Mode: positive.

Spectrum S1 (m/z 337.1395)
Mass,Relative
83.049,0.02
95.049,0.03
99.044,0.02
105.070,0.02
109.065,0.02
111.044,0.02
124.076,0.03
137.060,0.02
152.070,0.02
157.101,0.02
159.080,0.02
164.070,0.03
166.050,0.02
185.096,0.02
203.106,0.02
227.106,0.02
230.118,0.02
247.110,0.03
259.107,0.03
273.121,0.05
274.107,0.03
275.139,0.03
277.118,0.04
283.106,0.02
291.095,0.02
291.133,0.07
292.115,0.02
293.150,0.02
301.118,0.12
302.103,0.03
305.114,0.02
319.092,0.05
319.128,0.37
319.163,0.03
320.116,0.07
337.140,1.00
Main product ions: 319.128 C16H19N2O5+, 301.118 C16H17N2O4+, 291.133 C15H19N2O4+. Likely formula C16H20N2O6 ([M+H]+, ion C16H21N2O6+). tR 2.3 min.

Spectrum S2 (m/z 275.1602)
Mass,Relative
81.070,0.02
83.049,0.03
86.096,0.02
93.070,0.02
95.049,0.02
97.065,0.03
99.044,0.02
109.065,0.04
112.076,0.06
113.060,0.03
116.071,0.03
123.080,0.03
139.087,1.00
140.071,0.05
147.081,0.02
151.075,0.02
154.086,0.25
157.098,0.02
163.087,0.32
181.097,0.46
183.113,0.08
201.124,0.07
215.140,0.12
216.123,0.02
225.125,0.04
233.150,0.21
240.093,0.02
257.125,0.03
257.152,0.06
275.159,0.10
Peaks explained: 181.097 C9H13N2O2+, 163.087 C9H11N2O+, 154.086 C8H12NO2+, 139.087 C7H11N2O+. The ion is C12H23N2O5+. tR 2.0 min.

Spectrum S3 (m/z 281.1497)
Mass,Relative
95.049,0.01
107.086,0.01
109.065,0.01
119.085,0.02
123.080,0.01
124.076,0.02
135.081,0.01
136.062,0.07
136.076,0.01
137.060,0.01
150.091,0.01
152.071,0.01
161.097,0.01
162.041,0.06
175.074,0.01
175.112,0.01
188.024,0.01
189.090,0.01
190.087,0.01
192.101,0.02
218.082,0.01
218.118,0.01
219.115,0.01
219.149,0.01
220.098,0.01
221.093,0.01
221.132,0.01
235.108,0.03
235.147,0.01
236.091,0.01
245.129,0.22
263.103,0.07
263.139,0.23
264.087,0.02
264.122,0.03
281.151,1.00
Fragment formulas: 264.122 C14H18NO4+, 263.139 C14H19N2O3+, 245.129 C14H17N2O2+, 235.108 C12H15N2O3+. The ion is C14H21N2O4+. tR 2.1 min.

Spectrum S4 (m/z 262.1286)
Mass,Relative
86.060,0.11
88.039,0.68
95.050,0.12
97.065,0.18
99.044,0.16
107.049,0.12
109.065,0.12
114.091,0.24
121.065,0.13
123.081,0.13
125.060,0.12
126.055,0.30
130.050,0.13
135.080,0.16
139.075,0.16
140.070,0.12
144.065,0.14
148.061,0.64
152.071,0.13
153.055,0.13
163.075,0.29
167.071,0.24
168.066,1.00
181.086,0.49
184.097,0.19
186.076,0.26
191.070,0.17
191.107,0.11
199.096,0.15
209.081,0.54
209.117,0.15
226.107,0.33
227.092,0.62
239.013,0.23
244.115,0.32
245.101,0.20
Fragments: 168.066 C8H10NO3+, 88.039 C3H6NO2+. Likely formula C11H19NO6 ([M+H]+, ion C11H20NO6+). tR 2.3 min.

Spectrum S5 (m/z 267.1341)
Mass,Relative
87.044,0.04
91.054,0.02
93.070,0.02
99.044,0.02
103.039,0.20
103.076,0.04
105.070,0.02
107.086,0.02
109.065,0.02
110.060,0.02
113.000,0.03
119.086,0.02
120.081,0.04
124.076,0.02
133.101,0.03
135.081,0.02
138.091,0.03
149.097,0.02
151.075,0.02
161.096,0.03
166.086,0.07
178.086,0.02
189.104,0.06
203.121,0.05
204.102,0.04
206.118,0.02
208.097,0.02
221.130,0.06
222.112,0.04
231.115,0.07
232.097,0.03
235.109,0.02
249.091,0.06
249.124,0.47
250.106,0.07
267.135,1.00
The ion is C13H19N2O4+. tR 2.3 min.

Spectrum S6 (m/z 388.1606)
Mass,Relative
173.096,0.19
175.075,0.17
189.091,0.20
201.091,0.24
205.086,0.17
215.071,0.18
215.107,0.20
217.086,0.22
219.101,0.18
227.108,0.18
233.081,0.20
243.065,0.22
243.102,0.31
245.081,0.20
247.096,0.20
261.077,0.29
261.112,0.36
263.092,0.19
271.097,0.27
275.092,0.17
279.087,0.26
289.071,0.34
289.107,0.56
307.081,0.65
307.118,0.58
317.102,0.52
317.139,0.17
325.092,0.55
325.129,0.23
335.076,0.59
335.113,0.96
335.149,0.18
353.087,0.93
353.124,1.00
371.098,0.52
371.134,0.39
Fragment formulas: 353.124 C17H21O8+, 335.113 C17H19O7+, 325.092 C15H17O8+, 307.118 C16H19O6+, 307.081 C15H15O7+, 289.107 C16H17O5+. Likely formula C17H22O9 ([M+NH4]+, ion C17H26NO9+). tR 2.3 min.

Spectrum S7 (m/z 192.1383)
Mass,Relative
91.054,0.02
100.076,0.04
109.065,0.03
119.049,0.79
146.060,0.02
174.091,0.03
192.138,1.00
The ion is C12H18NO+. tR 2.3 min.

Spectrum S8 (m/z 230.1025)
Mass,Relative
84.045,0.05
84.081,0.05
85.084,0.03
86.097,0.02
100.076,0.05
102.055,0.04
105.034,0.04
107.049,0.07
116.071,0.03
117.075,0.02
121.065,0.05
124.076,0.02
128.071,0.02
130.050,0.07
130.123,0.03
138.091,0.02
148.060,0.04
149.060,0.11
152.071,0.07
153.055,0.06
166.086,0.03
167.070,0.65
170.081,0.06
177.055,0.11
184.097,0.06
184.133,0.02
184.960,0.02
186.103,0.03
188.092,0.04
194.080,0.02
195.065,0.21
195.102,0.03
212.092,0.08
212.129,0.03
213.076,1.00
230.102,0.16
Main product ions: 213.076 C10H13O5+, 195.065 C10H11O4+, 167.070 C9H11O3+. The ion is C10H16NO5+. tR 2.1 min.

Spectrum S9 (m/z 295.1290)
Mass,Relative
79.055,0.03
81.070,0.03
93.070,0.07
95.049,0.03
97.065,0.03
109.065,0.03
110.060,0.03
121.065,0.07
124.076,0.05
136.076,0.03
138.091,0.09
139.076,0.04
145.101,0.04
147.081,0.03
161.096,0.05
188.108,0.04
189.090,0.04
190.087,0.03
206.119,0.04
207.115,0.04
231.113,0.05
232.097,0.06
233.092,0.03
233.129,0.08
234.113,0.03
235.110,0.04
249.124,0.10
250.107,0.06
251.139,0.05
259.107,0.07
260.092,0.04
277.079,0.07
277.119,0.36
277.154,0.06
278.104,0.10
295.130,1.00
Fragments: 277.119 C14H17N2O4+, 259.107 C14H15N2O3+, 249.124 C13H17N2O3+, 233.129 C13H17N2O2+, 138.091 C8H12NO+, 121.065 C8H9O+. The ion is C14H19N2O5+. tR 2.1 min.

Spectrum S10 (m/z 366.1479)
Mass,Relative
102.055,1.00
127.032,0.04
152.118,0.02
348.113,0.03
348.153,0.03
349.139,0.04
Unknown. tR 2.3 min.

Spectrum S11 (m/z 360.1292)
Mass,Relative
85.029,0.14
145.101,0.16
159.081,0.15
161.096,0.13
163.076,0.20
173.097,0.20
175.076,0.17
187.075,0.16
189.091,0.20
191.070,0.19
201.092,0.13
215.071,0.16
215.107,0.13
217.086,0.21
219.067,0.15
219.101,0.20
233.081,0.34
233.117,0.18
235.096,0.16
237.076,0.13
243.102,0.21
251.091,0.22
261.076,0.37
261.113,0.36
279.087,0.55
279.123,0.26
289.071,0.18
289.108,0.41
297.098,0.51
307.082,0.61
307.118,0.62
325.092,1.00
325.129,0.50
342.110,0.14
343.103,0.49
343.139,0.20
Main product ions: 325.092 C15H17O8+, 307.082 C15H15O7+. Likely formula C15H18O9 ([M+NH4]+, ion C15H22NO9+). tR 2.2 min.

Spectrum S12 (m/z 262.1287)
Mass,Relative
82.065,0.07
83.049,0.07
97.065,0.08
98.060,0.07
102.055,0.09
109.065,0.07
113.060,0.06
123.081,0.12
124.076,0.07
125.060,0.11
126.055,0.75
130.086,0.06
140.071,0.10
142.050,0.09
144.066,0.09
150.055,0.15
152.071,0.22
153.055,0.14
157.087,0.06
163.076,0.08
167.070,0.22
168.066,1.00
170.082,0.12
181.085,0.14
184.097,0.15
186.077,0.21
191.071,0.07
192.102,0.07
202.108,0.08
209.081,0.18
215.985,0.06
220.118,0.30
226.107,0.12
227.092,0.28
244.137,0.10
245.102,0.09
Peaks explained: 227.092 C11H15O5+, 220.118 C9H18NO5+, 168.066 C8H10NO3+, 167.070 C9H11O3+, 152.071 C8H10NO2+, 126.055 C6H8NO2+. The ion is C11H20NO6+. tR 1.9 min.

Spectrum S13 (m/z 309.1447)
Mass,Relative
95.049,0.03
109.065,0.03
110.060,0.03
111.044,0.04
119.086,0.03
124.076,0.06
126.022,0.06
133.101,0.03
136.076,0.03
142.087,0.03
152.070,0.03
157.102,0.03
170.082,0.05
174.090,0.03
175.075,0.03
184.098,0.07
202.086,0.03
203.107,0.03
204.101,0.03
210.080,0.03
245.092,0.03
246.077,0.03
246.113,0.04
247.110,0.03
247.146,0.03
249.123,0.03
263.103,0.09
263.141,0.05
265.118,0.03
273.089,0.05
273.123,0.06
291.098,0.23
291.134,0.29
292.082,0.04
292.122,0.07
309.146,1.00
Main product ions: 291.134 C15H19N2O4+, 263.103 C13H15N2O4+. The ion is C15H21N2O5+. tR 1.9 min.

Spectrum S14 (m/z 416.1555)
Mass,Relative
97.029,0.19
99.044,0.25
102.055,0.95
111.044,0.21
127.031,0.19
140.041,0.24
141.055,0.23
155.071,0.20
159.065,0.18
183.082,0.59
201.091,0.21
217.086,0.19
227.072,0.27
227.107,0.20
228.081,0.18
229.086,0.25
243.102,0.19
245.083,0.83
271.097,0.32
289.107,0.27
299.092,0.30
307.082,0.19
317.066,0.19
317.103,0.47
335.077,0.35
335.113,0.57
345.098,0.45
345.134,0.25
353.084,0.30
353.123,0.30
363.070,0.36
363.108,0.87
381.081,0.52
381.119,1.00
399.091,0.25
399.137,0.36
Assigned ions: 381.119 C18H21O9+, 363.108 C18H19O8+, 345.098 C18H17O7+, 335.113 C17H19O7+, 335.077 C16H15O8+, 317.103 C17H17O6+. The ion is C18H26NO10+. tR 1.9 min.

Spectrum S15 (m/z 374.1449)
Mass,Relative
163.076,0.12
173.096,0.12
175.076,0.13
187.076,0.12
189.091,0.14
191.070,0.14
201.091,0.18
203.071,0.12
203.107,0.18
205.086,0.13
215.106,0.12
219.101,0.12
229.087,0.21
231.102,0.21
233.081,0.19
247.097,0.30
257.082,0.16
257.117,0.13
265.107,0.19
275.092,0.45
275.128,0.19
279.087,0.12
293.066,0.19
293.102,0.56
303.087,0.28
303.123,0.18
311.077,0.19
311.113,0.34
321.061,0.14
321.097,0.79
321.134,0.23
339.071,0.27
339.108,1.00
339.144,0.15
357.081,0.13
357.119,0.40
Likely formula C16H20O9 ([M+NH4]+, ion C16H24NO9+). tR 2.2 min.

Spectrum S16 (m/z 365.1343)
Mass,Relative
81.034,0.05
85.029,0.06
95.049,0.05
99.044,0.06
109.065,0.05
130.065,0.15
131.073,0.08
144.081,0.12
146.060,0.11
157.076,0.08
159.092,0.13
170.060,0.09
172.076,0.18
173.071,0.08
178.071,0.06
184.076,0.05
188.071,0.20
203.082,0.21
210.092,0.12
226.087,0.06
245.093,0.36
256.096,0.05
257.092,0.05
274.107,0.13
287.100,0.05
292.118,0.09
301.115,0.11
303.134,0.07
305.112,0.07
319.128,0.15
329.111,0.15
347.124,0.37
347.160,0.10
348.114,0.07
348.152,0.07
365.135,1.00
Peaks explained: 347.124 C17H19N2O6+, 245.093 C13H13N2O3+. Likely formula C17H20N2O7 ([M+H]+, ion C17H21N2O7+). tR 2.2 min.

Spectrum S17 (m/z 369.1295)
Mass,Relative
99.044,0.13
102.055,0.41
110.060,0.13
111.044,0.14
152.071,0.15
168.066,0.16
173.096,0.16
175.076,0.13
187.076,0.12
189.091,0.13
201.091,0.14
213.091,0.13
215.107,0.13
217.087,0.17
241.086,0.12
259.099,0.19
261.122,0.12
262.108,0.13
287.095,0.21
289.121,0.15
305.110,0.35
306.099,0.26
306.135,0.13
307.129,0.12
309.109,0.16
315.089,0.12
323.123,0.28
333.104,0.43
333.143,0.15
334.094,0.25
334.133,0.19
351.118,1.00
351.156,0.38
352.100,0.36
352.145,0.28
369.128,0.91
Assigned ions: 351.118 C16H19N2O7+, 309.109 C14H17N2O6+, 217.087 C13H13O3+, 173.096 C12H13O+, 168.066 C8H10NO3+, 102.055 C4H8NO2+. The ion is C16H21N2O8+. tR 2.2 min.

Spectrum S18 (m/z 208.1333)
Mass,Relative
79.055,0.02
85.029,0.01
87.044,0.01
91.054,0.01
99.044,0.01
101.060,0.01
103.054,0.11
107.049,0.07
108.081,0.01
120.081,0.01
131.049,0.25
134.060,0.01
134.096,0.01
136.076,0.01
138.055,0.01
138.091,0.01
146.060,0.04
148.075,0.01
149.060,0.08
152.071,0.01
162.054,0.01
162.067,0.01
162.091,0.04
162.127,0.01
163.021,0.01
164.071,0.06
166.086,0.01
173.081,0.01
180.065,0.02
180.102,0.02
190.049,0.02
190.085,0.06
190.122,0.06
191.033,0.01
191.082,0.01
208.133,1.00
Fragment formulas: 149.060 C9H9O2+, 131.049 C9H7O+, 107.049 C7H7O+, 103.054 C8H7+. The ion is C12H18NO2+. tR 2.1 min.

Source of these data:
Source given for the study: environmental samples
Acquired on: Q Exactive
Study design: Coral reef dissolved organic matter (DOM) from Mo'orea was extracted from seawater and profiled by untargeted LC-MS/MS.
Material: seawater DOM (PPL extract)
Setting: coral reef, Mo'orea
Method: Q Exactive LC-MS/MS, PPL extract
Study: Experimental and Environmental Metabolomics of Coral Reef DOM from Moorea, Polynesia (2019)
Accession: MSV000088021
